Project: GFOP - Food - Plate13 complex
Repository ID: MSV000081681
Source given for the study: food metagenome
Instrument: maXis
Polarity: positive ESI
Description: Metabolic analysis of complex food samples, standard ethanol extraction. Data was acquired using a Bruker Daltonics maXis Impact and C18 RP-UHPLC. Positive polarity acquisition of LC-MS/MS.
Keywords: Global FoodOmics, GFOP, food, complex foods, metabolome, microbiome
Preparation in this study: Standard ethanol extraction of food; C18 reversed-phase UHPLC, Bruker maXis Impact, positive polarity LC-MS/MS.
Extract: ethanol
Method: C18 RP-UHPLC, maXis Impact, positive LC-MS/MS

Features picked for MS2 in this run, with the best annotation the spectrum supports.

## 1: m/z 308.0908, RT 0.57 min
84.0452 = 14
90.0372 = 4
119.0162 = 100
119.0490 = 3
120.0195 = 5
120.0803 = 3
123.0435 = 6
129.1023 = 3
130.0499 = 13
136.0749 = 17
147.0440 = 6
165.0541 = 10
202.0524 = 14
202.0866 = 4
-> C10H18N3O6S+; most likely C10H17N3O6S as [M+H]+. No structure assigned. Class: Carboxylic acids and derivatives. Estimated probability 0.92.
Candidates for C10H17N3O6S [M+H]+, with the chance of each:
  CSCC(NC(=O)CCC(NC(N)=O)C(=O)O)C(=O)O (in silico): 0.15
  not listed: 0.85
Peak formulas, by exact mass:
  m/z 84.0452 C4H6NO+
  m/z 90.0372 C3H8NS+
  m/z 119.0162 C4H7O2S+
  m/z 123.0435 C7H7O2+
  m/z 130.0499 C5H8NO3+
  m/z 136.0749 C8H10NO+
  m/z 147.0440 C9H7O2+
  m/z 165.0541 C9H9O3+
  m/z 202.0524 C8H12NO3S+

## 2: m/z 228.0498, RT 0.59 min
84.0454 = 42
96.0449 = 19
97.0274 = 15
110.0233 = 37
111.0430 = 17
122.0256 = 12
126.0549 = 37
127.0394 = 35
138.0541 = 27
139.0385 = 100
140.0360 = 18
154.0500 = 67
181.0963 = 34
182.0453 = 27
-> Ion formula probably C9H10NO6+. Estimated probability 0.76.
Peak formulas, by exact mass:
  m/z 84.0454 C4H6NO+
  m/z 96.0449 C5H6NO+
  m/z 97.0274 C5H5O2+
  m/z 110.0233 C5H4NO2+
  m/z 111.0430 C6H7O2+
  m/z 126.0549 C6H8NO2+
  m/z 127.0394 C6H7O3+
  m/z 138.0541 C7H8NO2+ (loss of C2H2O4)
  m/z 139.0385 C7H7O3+ (loss of C2H3NO3)
  m/z 154.0500 C7H8NO3+ (loss of C2H2O3)
  m/z 182.0453 C8H8NO4+ (loss of CH2O2)

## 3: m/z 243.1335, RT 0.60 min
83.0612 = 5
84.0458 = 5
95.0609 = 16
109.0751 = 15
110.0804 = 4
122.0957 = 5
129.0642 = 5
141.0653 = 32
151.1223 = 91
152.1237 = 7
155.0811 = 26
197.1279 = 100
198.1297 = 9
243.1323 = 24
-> C11H19N2O4+; most likely C11H18N2O4 as [M+H]+. No structure assigned. Class: Carboxylic acids and derivatives. Estimated probability 0.97.
Candidates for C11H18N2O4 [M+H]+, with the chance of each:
  CC(C)CC(NC(CCC#N)C(=O)O)C(=O)O (in silico): 0.11
  CC(C)CC(NC1=NC(C(=O)O)CC1)C(=O)O (in silico): 0.03
  not listed: 0.86
Peak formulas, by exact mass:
  m/z 83.0612 C4H7N2+
  m/z 95.0609 C5H7N2+
  m/z 109.0751 C6H9N2+
  m/z 122.0957 C8H12N+
  m/z 141.0653 C6H9N2O2+
  m/z 151.1223 C9H15N2+ (loss of C2H4O4)
  m/z 155.0811 C7H11N2O2+ (loss of C4H8O2)
  m/z 197.1279 C10H17N2O2+ (loss of CH2O2)
  m/z 243.1323 precursor

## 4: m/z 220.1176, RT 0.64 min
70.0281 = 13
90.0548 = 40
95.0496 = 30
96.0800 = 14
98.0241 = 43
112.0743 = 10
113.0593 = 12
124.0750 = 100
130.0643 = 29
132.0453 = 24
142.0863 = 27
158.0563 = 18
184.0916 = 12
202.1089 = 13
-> C9H17NO5, seen as [M+H]+; assigned to pantothenic acid, CC(C)(CO)C(O)C(=O)NCCC(=O)O. Class: Organooxygen compounds. Estimated probability 0.92.
Candidates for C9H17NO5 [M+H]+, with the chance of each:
  pantothenic acid, CC(C)(CO)C(O)C(=O)NCCC(=O)O: 0.92
  not listed: 0.08
Peak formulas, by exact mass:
  m/z 70.0281 C3H4NO+
  m/z 90.0548 C3H8NO2+
  m/z 95.0496 C6H7O+
  m/z 96.0800 C6H10N+
  m/z 98.0241 C4H4NO2+
  m/z 113.0593 C6H9O2+
  m/z 124.0750 C7H10NO+ (loss of C2H8O4)
  m/z 130.0643 C9H8N+ (loss of H10O5)
  m/z 142.0863 C7H12NO2+ (loss of C2H6O3)

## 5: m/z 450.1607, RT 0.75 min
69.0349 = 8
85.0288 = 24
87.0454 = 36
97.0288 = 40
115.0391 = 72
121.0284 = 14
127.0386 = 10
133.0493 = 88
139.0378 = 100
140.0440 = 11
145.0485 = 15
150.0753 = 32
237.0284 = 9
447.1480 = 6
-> The ion is C18H28NO12+. Estimated probability 1.00.
Peak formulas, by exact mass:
  m/z 85.0288 C4H5O2+
  m/z 97.0288 C5H5O2+
  m/z 115.0391 C5H7O3+
  m/z 121.0284 C7H5O2+
  m/z 127.0386 C6H7O3+
  m/z 133.0493 C5H9O4+
  m/z 139.0378 C7H7O3+
  m/z 145.0485 C6H9O4+
  m/z 150.0753 C5H12NO4+

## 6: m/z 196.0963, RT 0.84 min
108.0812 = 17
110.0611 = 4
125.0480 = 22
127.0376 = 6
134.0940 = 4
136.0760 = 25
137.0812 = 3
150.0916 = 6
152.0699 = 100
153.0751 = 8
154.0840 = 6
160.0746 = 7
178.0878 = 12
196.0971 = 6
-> The ion is C10H14NO3+. Estimated probability 0.99.
Peak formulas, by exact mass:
  m/z 108.0812 C7H10N+ (loss of C3H4O3)
  m/z 125.0480 C6H7NO2+•
  m/z 127.0376 C6H7O3+ (loss of C4H7N)
  m/z 136.0760 C8H10NO+ (loss of C2H4O2)
  m/z 150.0916 C9H12NO+ (loss of CH2O2)
  m/z 152.0699 C8H10NO2+ (loss of C2H4O)
  m/z 160.0746 C10H10NO+ (loss of 2 H2O)
  m/z 196.0971 precursor

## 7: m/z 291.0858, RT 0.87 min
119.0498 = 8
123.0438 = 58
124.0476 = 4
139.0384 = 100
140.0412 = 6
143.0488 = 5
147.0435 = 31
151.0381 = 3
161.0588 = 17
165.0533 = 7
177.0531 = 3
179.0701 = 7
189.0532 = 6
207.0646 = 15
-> Putatively epicatechin (C15H14O6, [M+H]+): Oc1cc(O)c2c(c1)OC(c1ccc(O)c(O)c1)C(O)C2 Ambiguous: 3`,4,4`,5,7-Pentahydroxyflavan (Oc1cc(O)c2c(c1)OC(c1ccc(O)c(O)c1)CC2O) fits too. Compound class: Phenylpropanoids and polyketides > Flavonoids.
Peak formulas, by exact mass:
  m/z 119.0498 C8H7O+
  m/z 123.0438 C7H7O2+
  m/z 139.0384 C7H7O3+
  m/z 143.0488 C10H7O+
  m/z 147.0435 C9H7O2+
  m/z 151.0381 C8H7O3+
  m/z 161.0588 C10H9O2+
  m/z 165.0533 C9H9O3+
  m/z 177.0531 C10H9O3+
  m/z 179.0701 C10H11O3+
  m/z 189.0532 C11H9O3+
  m/z 207.0646 C11H11O4+ (loss of C4H4O2)

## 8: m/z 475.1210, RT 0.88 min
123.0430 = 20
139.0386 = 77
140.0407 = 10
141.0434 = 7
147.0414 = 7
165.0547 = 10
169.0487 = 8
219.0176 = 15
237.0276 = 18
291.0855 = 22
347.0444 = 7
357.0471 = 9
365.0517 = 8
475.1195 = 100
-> C21H24NaO11+; most likely C21H24O11 as [M+Na]+. No structure assigned. Class: Flavonoids. Another ion of the same compound would help confirm this. Estimated probability 0.93.
Peak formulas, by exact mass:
  m/z 123.0430 C7H7O2+
  m/z 139.0386 C7H7O3+
  m/z 147.0414 C7H8NaO2+
  m/z 165.0547 C9H9O3+
  m/z 169.0487 C8H9O4+
  m/z 357.0471 C14H13O11+
  m/z 365.0517 C16H13O10+
  m/z 475.1195 precursor

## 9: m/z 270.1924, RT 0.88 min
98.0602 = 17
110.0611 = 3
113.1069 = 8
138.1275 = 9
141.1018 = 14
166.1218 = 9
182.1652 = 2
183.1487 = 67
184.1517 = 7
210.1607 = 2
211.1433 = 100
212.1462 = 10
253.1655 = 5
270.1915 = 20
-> C12H24N5O2+; most likely C12H23N5O2 as [M+H]+. No structure assigned. Class: Carboxylic acids and derivatives. Estimated probability 0.97.
Candidates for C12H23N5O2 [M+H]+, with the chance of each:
  cyclo(L-Leu-Arg), CC(C)CC1NC(=O)C(CCCNC(=N)N)NC1=O: 0.44
  CCC(C)C1NC(=O)C(CCCNC(=N)N)NC1=O (in silico): 0.07
  not listed: 0.49
Peak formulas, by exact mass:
  m/z 98.0602 C5H8NO+
  m/z 113.1069 C6H13N2+
  m/z 138.1275 C9H16N+
  m/z 141.1018 C7H13N2O+
  m/z 166.1218 C10H16NO+
  m/z 183.1487 C10H19N2O+ (loss of C2H5N3O)
  m/z 211.1433 C11H19N2O2+ (loss of CH5N3)
  m/z 253.1655 C12H21N4O2+ (loss of NH3)
  m/z 270.1915 precursor

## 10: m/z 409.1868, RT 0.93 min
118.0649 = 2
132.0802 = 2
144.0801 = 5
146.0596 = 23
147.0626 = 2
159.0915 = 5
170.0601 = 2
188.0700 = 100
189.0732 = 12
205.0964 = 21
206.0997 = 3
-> The ion is C22H25N4O4+. Class: Indoles and derivatives. Estimated probability 0.99.
Candidates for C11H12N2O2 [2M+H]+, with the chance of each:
  Tryptophan, NC(Cc1c[nH]c2ccccc12)C(=O)O: 0.30
  not listed: 0.70
Peak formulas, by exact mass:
  m/z 144.0801 C10H10N+
  m/z 146.0596 C9H8NO+
  m/z 159.0915 C10H11N2+
  m/z 188.0700 C11H10NO2+
  m/z 205.0964 C11H13N2O2+

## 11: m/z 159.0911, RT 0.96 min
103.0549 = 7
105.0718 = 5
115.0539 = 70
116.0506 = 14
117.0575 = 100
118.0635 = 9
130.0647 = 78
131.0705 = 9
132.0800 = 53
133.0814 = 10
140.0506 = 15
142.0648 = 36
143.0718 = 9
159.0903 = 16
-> C10H11N2+; most likely C10H10N2 as [M+H]+. No structure assigned. Class: Indoles and derivatives. Estimated probability 0.94.
Candidates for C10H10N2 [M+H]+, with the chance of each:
  1,2,3,4-tetrahydropyrrolo[2,3-b]indole, c1ccc2c3c([nH]c2c1)NCC3: 0.39
  3-(aziridin-2-yl)-1H-indole, c1ccc2c(C3CN3)c[nH]c2c1: 0.10
  2-(1H-indol-3-yl)ethanimine, N=CCc1c[nH]c2ccccc12: 0.06
  not listed: 0.45
Peak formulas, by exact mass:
  m/z 103.0549 C8H7+ (loss of C2H4N2)
  m/z 115.0539 C9H7+ (loss of CH4N2)
  m/z 117.0575 C8H7N+•
  m/z 130.0647 C9H8N+ (loss of CH3N)
  m/z 132.0800 C9H10N+ (loss of HCN)
  m/z 142.0648 C10H8N+ (loss of NH3)
  m/z 159.0903 precursor

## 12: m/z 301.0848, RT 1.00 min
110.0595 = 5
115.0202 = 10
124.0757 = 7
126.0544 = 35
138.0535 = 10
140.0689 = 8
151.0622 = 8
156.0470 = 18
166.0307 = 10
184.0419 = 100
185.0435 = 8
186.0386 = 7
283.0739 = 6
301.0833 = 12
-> C12H17N2O5S+; most likely C12H16N2O5S as [M+H]+. No structure assigned. Class: Carboxylic acids and derivatives. Estimated probability 0.93.
Peak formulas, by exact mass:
  m/z 110.0595 C6H8NO+
  m/z 115.0202 C5H7OS+
  m/z 124.0757 C7H10NO+
  m/z 126.0544 C6H8NO2+
  m/z 156.0470 C7H10NOS+
  m/z 184.0419 C8H10NO2S+
  m/z 186.0386 C7H8NO5+
  m/z 283.0739 C12H15N2O4S+ (loss of H2O)
  m/z 301.0833 precursor

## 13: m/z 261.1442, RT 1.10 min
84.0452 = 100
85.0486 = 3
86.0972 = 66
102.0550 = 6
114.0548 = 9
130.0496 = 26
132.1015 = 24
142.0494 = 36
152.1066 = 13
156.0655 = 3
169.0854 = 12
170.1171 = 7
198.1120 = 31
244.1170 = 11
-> gamma-Glutamylleucine, CC(C)CC(NC(=O)CCC(N)C(=O)O)C(=O)O or a close isomer (C11H20N2O5, [M+H]+). Class: Carboxylic acids and derivatives. Estimated probability 0.91.
Candidates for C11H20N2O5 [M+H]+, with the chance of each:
  gamma-Glutamylleucine, CC(C)CC(NC(=O)CCC(N)C(=O)O)C(=O)O: 0.48
  gamma-Glu-Ile, CCC(C)C(NC(=O)CCC(N)C(=O)O)C(=O)O: 0.05
  CC(C)CC(NC(CCC(N)=O)C(=O)O)C(=O)O: 0.04
  Glu-Leu, CC(C)CC(NC(=O)C(N)CCC(=O)O)C(=O)O: 0.03
  not listed: 0.40
Peak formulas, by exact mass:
  m/z 84.0452 C4H6NO+
  m/z 86.0972 C5H12N+
  m/z 102.0550 C4H8NO2+
  m/z 114.0548 C5H8NO2+
  m/z 130.0496 C5H8NO3+
  m/z 132.1015 C6H14NO2+
  m/z 142.0494 C6H8NO3+
  m/z 152.1066 C9H14NO+
  m/z 169.0854 C9H13O3+ (loss of C2H8N2O2)
  m/z 170.1171 C9H16NO2+ (loss of C2H5NO3)
  m/z 198.1120 C10H16NO3+ (loss of CH5NO2)
  m/z 244.1170 C11H18NO5+ (loss of NH3)

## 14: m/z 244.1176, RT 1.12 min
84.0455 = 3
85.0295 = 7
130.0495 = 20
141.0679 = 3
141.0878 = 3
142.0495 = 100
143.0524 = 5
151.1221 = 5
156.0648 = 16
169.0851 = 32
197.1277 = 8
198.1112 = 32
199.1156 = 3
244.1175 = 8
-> The ion is C11H18NO5+. Class: Carboxylic acids and derivatives. Estimated probability 1.00.
Peak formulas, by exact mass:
  m/z 130.0495 C5H8NO3+
  m/z 142.0495 C6H8NO3+
  m/z 156.0648 C7H10NO3+ (loss of C4H8O2)
  m/z 169.0851 C9H13O3+ (loss of C2H5NO2)
  m/z 198.1112 C10H16NO3+ (loss of CH2O2)
  m/z 244.1175 precursor

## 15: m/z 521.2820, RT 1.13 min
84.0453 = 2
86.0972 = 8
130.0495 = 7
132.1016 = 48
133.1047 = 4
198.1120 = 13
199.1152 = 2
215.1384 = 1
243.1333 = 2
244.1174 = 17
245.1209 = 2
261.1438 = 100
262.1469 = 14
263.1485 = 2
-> The ion is C22H41N4O10+. Class: Carboxylic acids and derivatives. Estimated probability 0.99.
Peak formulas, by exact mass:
  m/z 86.0972 C5H12N+
  m/z 130.0495 C5H8NO3+
  m/z 132.1016 C6H14NO2+
  m/z 198.1120 C10H16NO3+
  m/z 244.1174 C11H18NO5+
  m/z 261.1438 C11H21N2O5+

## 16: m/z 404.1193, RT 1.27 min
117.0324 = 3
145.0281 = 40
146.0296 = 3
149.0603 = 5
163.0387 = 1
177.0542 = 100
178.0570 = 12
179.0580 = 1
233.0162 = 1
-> O-Feruloylgalactaric acid, COc1cc(C=CC(=O)OC(C(=O)O)C(O)C(O)C(O)C(=O)O)ccc1O or a close isomer (C16H18O11, [M+NH4]+). Class: Organooxygen compounds. Estimated probability 0.95.
Candidates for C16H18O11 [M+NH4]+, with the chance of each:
  O-Feruloylgalactaric acid, COc1cc(C=CC(=O)OC(C(=O)O)C(O)C(O)C(O)C(=O)O)ccc1O: 0.41
  not listed: 0.59
Peak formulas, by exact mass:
  m/z 145.0281 C9H5O2+
  m/z 149.0603 C9H9O2+
  m/z 177.0542 C10H9O3+

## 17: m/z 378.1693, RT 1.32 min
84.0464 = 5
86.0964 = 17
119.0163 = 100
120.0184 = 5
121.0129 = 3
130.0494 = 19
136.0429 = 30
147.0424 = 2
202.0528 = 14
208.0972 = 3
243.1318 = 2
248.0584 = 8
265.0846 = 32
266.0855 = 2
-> C15H28N3O6S+; most likely C15H27N3O6S as [M+H]+. No structure assigned. Class: Carboxylic acids and derivatives. Estimated probability 0.97.
Peak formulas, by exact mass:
  m/z 86.0964 C5H12N+
  m/z 119.0163 C4H7O2S+
  m/z 130.0494 C5H8NO3+
  m/z 136.0429 C4H10NO2S+
  m/z 202.0528 C8H12NO3S+
  m/z 248.0584 C9H14NO5S+
  m/z 265.0846 C9H17N2O5S+

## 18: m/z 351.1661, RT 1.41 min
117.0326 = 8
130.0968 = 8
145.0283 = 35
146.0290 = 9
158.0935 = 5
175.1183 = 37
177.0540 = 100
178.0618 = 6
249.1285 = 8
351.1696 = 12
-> C16H23N4O5+; most likely C16H22N4O5 as [M+H]+. No structure assigned. Class: Carboxylic acids and derivatives. Estimated probability 0.99.
Candidates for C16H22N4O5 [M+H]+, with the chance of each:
  COc1cc(C=CC(=O)NC(CCCNC(=N)N)C(=O)O)ccc1O (in silico): 0.20
  COc1ccc(C=CC(=O)NC(CCCN=C(N)N)C(=O)O)cc1O: 0.06
  not listed: 0.74
Peak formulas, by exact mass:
  m/z 117.0326 C8H5O+
  m/z 130.0968 C5H12N3O+
  m/z 145.0283 C9H5O2+
  m/z 175.1183 C6H15N4O2+
  m/z 177.0540 C10H9O3+
  m/z 351.1696 precursor

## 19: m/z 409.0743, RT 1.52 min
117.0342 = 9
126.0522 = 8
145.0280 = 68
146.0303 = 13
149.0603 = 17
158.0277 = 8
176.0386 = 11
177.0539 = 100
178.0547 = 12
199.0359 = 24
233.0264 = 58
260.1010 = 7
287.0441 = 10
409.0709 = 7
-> O-Feruloylgalactaric acid, COc1cc(C=CC(=O)OC(C(=O)O)C(O)C(O)C(O)C(=O)O)ccc1O or a close isomer (C16H18O11, [M+Na]+). Class: Organooxygen compounds. Estimated probability 0.96.
Candidates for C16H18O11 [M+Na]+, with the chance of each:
  O-Feruloylgalactaric acid, COc1cc(C=CC(=O)OC(C(=O)O)C(O)C(O)C(O)C(=O)O)ccc1O: 0.42
  not listed: 0.58
Peak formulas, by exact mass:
  m/z 117.0342 C8H5O+
  m/z 145.0280 C9H5O2+
  m/z 149.0603 C9H9O2+
  m/z 177.0539 C10H9O3+
  m/z 199.0359 C10H8NaO3+
  m/z 233.0264 C6H10NaO8+
  m/z 409.0709 precursor

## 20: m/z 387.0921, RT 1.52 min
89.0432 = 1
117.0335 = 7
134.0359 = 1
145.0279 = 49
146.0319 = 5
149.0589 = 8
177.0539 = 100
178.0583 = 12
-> C16H19O11+; most likely C16H18O11 as [M+H]+. No structure assigned. Estimated probability 0.98.
Candidates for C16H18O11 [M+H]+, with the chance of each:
  O-Feruloylgalactaric acid, COc1cc(C=CC(=O)OC(C(=O)O)C(O)C(O)C(O)C(=O)O)ccc1O: 0.30
  not listed: 0.70
Peak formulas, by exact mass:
  m/z 117.0335 C8H5O+
  m/z 145.0279 C9H5O2+
  m/z 149.0589 C9H9O2+
  m/z 177.0539 C10H9O3+

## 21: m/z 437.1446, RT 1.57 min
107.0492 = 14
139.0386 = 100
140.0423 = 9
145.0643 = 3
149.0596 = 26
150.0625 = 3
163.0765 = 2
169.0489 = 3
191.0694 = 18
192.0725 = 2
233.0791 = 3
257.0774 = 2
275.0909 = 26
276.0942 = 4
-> C21H24O10, [M+H]+, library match (level 2). SMILES OCC1OC(Oc2cc(O)c3c(c2)OC(c2ccc(O)cc2)C(O)C3)C(O)C(O)C1O Stereochemistry is not determined. (Phenylpropanoids and polyketides / Flavonoids).
Peak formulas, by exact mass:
  m/z 107.0492 C7H7O+
  m/z 139.0386 C7H7O3+
  m/z 145.0643 C10H9O+
  m/z 149.0596 C9H9O2+
  m/z 169.0489 C8H9O4+
  m/z 191.0694 C11H11O3+
  m/z 233.0791 C13H13O4+
  m/z 275.0909 C15H15O5+

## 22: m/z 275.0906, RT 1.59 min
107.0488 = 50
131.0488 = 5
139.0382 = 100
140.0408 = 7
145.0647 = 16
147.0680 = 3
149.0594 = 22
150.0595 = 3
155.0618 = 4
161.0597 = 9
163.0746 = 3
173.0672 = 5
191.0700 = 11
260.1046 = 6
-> Level 2: Afzelechin | C15H14O5 | [M+H]+ | Oc1ccc(C2Oc3cc(O)cc(O)c3CC2O)cc1. Belongs to Phenylpropanoids and polyketides > Flavonoids. Possibly an in-source product of 21.
Peak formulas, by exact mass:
  m/z 107.0488 C7H7O+ hydroxybenzyl
  m/z 139.0382 C7H7O3+
  m/z 145.0647 C10H9O+
  m/z 149.0594 C9H9O2+
  m/z 161.0597 C10H9O2+
  m/z 163.0746 C10H11O2+
  m/z 191.0700 C11H11O3+ (loss of C4H4O2)

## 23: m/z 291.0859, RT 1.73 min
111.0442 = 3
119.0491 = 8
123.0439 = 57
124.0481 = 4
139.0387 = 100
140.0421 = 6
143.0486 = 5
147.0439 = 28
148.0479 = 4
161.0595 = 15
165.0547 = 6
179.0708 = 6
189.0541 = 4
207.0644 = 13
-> Neutral formula C15H14O6 ([M+H]+); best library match epicatechin, SMILES Oc1cc(O)c2c(c1)OC(c1ccc(O)c(O)c1)C(O)C2. Alternative with the same formula: 3`,4,4`,5,7-Pentahydroxyflavan (Oc1cc(O)c2c(c1)OC(c1ccc(O)c(O)c1)CC2O). Class: Phenylpropanoids and polyketides > Flavonoids.
Peak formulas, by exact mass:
  m/z 111.0442 C6H7O2+
  m/z 119.0491 C8H7O+
  m/z 123.0439 C7H7O2+
  m/z 139.0387 C7H7O3+
  m/z 143.0486 C10H7O+
  m/z 147.0439 C9H7O2+
  m/z 161.0595 C10H9O2+
  m/z 165.0547 C9H9O3+
  m/z 179.0708 C10H11O3+
  m/z 189.0541 C11H9O3+
  m/z 207.0644 C11H11O4+ (loss of C4H4O2)

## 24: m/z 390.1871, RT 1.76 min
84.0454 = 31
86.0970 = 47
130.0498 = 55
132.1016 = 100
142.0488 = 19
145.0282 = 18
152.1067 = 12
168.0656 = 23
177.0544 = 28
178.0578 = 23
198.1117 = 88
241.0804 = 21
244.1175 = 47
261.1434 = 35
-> C16H28N3O8+; most likely C16H27N3O8 as [M+H]+. No structure assigned. Class: Carboxylic acids and derivatives. Estimated probability 0.95.
Candidates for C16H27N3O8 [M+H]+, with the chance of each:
  CC(C)CC(NC(=O)CCC(NC(=O)CCC(N)C(=O)O)C(=O)O)C(=O)O (in silico): 0.19
  not listed: 0.81
Peak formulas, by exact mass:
  m/z 86.0970 C5H12N+
  m/z 130.0498 C5H8NO3+
  m/z 132.1016 C6H14NO2+
  m/z 142.0488 C6H8NO3+
  m/z 145.0282 C9H5O2+
  m/z 152.1067 C9H14NO+
  m/z 168.0656 C8H10NO3+
  m/z 177.0544 C10H9O3+
  m/z 198.1117 C10H16NO3+
  m/z 241.0804 C10H13N2O5+
  m/z 244.1175 C11H18NO5+
  m/z 261.1434 C11H21N2O5+

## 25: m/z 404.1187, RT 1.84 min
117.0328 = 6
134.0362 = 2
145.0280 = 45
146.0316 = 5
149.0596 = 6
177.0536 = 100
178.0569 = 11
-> O-Feruloylgalactaric acid, COc1cc(C=CC(=O)OC(C(=O)O)C(O)C(O)C(O)C(=O)O)ccc1O or a close isomer (C16H18O11, [M+NH4]+). Class: Organooxygen compounds. Estimated probability 0.95.
Candidates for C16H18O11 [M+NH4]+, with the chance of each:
  O-Feruloylgalactaric acid, COc1cc(C=CC(=O)OC(C(=O)O)C(O)C(O)C(O)C(=O)O)ccc1O: 0.41
  not listed: 0.59
Peak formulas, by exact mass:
  m/z 117.0328 C8H5O+
  m/z 145.0280 C9H5O2+
  m/z 149.0596 C9H9O2+
  m/z 177.0536 C10H9O3+

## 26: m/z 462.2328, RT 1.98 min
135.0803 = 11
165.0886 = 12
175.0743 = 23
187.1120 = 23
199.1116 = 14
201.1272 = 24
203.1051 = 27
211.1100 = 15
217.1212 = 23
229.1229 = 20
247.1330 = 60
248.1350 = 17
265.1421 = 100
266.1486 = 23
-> C21H36NO10+; most likely C21H32O10 as [M+NH4]+. No structure assigned. Class: Prenol lipids. Estimated probability 0.97.
Candidates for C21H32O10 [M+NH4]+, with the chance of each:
  dihydrophaseic acid 4-O-glucoside, CC(C=CC1(O)C2(C)COC1(C)CC(OC1OC(CO)C(O)C(O)C1O)C2)=CC(=O)O: 0.27
  CC1C2(OC3OC(CO)C(O)C(O)C3O)CC34CC(=O)OC3(CC(O)C4C)C1(C)CO2: 0.05
  not listed: 0.68
Peak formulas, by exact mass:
  m/z 135.0803 C9H11O+
  m/z 175.0743 C11H11O2+
  m/z 187.1120 C13H15O+
  m/z 199.1116 C14H15O+
  m/z 201.1272 C14H17O+
  m/z 203.1051 C13H15O2+
  m/z 211.1100 C15H15O+
  m/z 217.1212 C14H17O2+
  m/z 229.1229 C15H17O2+
  m/z 247.1330 C15H19O3+
  m/z 265.1421 C15H21O4+

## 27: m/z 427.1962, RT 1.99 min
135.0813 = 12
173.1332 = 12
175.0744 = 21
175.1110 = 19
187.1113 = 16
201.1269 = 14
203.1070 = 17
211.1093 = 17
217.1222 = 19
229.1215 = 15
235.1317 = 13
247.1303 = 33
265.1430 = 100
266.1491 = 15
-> C21H31O9+; most likely C21H30O9 as [M+H]+. No structure assigned. Estimated probability 0.92.
Peak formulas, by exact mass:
  m/z 135.0813 C9H11O+
  m/z 173.1332 C13H17+
  m/z 175.0744 C11H11O2+
  m/z 175.1110 C12H15O+
  m/z 187.1113 C13H15O+
  m/z 201.1269 C14H17O+
  m/z 203.1070 C13H15O2+
  m/z 217.1222 C14H17O2+
  m/z 229.1215 C15H17O2+
  m/z 235.1317 C14H19O3+
  m/z 265.1430 C15H21O4+

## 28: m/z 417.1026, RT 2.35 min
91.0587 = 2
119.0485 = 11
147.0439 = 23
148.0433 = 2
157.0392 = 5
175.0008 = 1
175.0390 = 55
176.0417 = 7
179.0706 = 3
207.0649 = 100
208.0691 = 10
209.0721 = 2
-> C17H21O12+; most likely C17H20O12 as [M+H]+. No structure assigned. Class: Organooxygen compounds. Estimated probability 0.95.
Candidates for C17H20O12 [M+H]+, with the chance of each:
  2-O-sinapoyl-glucaric acid, COc1cc(C=CC(=O)OC(C(=O)O)C(O)C(O)C(O)C(=O)O)cc(OC)c1O: 0.46
  not listed: 0.54
Peak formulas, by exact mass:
  m/z 119.0485 C8H7O+
  m/z 147.0439 C9H7O2+
  m/z 175.0390 C10H7O3+
  m/z 207.0649 C11H11O4+

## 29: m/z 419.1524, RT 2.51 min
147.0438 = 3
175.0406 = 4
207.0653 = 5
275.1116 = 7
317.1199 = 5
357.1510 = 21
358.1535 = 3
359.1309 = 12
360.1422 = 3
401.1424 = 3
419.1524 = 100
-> C16H28NaO11+; most likely C16H28O11 as [M+Na]+. No structure assigned. Estimated probability 0.95.
Candidates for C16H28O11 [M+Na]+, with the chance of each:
  CC(O)C(C)OC1OC(COC(=O)CC(C)(O)CC(=O)O)C(O)C(O)C1O (in silico): 0.10
  not listed: 0.90
Peak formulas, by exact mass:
  m/z 147.0438 C9H7O2+
  m/z 207.0653 C11H11O4+
  m/z 317.1199 C12H22NaO8+
  m/z 357.1510 C15H26NaO8+ (loss of CH2O3)
  m/z 359.1309 C14H24NaO9+ (loss of C2H4O2)
  m/z 360.1422 C16H24O9+•
  m/z 401.1424 C16H26NaO10+ (loss of H2O)
  m/z 419.1524 precursor

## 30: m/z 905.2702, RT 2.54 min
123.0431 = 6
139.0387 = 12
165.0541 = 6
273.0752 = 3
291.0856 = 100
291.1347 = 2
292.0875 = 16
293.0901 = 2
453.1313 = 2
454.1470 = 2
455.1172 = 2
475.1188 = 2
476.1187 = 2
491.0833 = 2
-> The ion is C42H49O22+. Class: Flavonoids. Estimated probability 0.99.
Candidates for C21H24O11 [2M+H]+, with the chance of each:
  Catechin 7-O-glucopyranoside, OCC1OC(Oc2cc(O)c3c(c2)OC(c2ccc(O)c(O)c2)C(O)C3)C(O)C(O)C1O: 0.30
  Catechin-5-O-glucoside, OCC1OC(Oc2cc(O)cc3c2CC(O)C(c2ccc(O)c(O)c2)O3)C(O)C(O)C1O: 0.18
  not listed: 0.52
Peak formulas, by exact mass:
  m/z 123.0431 C7H7O2+
  m/z 139.0387 C7H7O3+
  m/z 165.0541 C9H9O3+
  m/z 291.0856 C15H15O6+

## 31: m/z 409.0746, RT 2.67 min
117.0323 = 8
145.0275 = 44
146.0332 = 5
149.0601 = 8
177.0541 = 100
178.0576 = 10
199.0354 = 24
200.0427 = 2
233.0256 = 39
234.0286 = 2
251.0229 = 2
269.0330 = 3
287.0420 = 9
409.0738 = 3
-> O-Feruloylgalactaric acid, COc1cc(C=CC(=O)OC(C(=O)O)C(O)C(O)C(O)C(=O)O)ccc1O or a close isomer (C16H18O11, [M+Na]+). Class: Organooxygen compounds. Estimated probability 0.98.
Candidates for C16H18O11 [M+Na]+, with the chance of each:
  O-Feruloylgalactaric acid, COc1cc(C=CC(=O)OC(C(=O)O)C(O)C(O)C(O)C(=O)O)ccc1O: 0.43
  not listed: 0.57
Peak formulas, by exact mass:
  m/z 117.0323 C8H5O+
  m/z 145.0275 C9H5O2+
  m/z 149.0601 C9H9O2+
  m/z 177.0541 C10H9O3+
  m/z 199.0354 C10H8NaO3+
  m/z 233.0256 C6H10NaO8+
  m/z 409.0738 precursor

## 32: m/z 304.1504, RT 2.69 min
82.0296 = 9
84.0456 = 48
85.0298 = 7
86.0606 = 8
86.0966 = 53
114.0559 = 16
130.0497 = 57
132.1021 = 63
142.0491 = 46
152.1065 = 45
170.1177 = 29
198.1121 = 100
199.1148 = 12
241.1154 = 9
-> C12H22N3O6+; most likely C12H21N3O6 as [M+H]+. No structure assigned. Class: Carboxylic acids and derivatives. Estimated probability 0.90.
Peak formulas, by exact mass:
  m/z 82.0296 C4H4NO+
  m/z 86.0606 C4H8NO+
  m/z 86.0966 C5H12N+
  m/z 114.0559 C5H8NO2+
  m/z 130.0497 C5H8NO3+
  m/z 132.1021 C6H14NO2+
  m/z 142.0491 C6H8NO3+
  m/z 152.1065 C9H14NO+
  m/z 170.1177 C9H16NO2+
  m/z 198.1121 C10H16NO3+

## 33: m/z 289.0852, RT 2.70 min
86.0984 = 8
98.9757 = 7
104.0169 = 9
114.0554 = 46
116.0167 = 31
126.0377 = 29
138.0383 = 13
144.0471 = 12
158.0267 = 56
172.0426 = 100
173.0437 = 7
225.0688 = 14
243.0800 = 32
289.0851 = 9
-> The ion is C11H17N2O5S+. Class: Carboxylic acids and derivatives. Estimated probability 0.99.
Peak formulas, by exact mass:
  m/z 104.0169 C3H6NOS+
  m/z 114.0554 C5H8NO2+
  m/z 116.0167 C4H6NOS+
  m/z 126.0377 C6H8NS+
  m/z 144.0471 C6H10NOS+
  m/z 158.0267 C6H8NO2S+
  m/z 172.0426 C7H10NO2S+
  m/z 225.0688 C10H13N2O2S+ (loss of CH2O2 + H2O)
  m/z 243.0800 C10H15N2O3S+ (loss of CH2O2)
  m/z 289.0851 precursor
